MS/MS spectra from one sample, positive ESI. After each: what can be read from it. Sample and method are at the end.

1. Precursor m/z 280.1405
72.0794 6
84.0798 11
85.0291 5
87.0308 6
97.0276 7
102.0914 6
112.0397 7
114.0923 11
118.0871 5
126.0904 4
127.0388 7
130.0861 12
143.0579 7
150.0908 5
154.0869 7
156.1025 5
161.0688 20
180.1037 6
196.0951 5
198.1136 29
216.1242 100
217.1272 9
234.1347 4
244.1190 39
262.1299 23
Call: Level 3: related to the [M+H]+ ion of a known compound, CC(C)(C)C(N)C(=O)OCC(=O)C(O)C(O)C(O)CO, with -CH2 (-14.0157 Da). Ion C11H22NO7+, neutral C11H21NO7. Treat the relationship as a lead only. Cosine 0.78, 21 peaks. tR 0.3 min.
Assigned peaks: 72.0794 C4H10N+; 84.0798 C5H10N+; 85.0291 C4H5O2+; 97.0276 C5H5O2+; 102.0914 C5H12NO+; 114.0923 C6H12NO+; 118.0871 C5H12NO2+; 130.0861 C6H12NO2+; 150.0908 C9H12NO+; 154.0869 C8H12NO2+; 156.1025 C8H14NO2+; 198.1136 C10H16NO3+; 216.1242 C10H18NO4+; 234.1347 C10H20NO5+; 244.1190 C11H18NO5+; 262.1299 C11H20NO6+

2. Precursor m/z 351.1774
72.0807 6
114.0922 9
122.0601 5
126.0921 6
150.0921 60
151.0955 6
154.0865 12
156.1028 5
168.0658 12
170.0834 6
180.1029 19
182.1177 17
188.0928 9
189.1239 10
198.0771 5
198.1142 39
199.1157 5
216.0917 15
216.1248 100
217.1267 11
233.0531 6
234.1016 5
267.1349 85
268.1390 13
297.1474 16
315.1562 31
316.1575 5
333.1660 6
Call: C14H27N2O8+; most likely C14H26N2O8 as [M+H]+. No structure assigned. Confidence 0.98. tR 0.3 min.
Assigned peaks: 72.0807 C4H10N+; 114.0922 C6H12NO+; 122.0601 C7H8NO+; 126.0921 C7H12NO+; 150.0921 C9H12NO+; 154.0865 C8H12NO2+; 156.1028 C8H14NO2+; 168.0658 C8H10NO3+; 170.0834 C8H12NO3+; 180.1029 C10H14NO2+; 182.1177 C10H16NO2+; 188.0928 C8H14NO4+; 189.1239 C8H17N2O3+; 198.1142 C10H16NO3+; 216.1248 C10H18NO4+; 267.1349 C13H19N2O4+; 297.1474 C14H21N2O5+; 315.1562 C14H23N2O6+; 333.1660 C14H25N2O7+

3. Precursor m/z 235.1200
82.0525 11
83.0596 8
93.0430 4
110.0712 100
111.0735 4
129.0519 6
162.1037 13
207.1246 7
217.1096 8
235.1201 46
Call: [M+H]+ of Cyclo(his-pro) (C11H14N4O2); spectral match. C1CCC2C(=O)NC(Cc3cnc[nH]3)C(=O)N12. tR 0.3 min.
Assigned peaks: 83.0596 C4H7N2+; 110.0712 C5H8N3+; 162.1037 C9H12N3+; 207.1246 C10H15N4O+; 217.1096 C11H13N4O+; 235.1201 C11H15N4O2+ (precursor)

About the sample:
Organism: Homo sapiens
Mass spectrometer: maXis
Preparation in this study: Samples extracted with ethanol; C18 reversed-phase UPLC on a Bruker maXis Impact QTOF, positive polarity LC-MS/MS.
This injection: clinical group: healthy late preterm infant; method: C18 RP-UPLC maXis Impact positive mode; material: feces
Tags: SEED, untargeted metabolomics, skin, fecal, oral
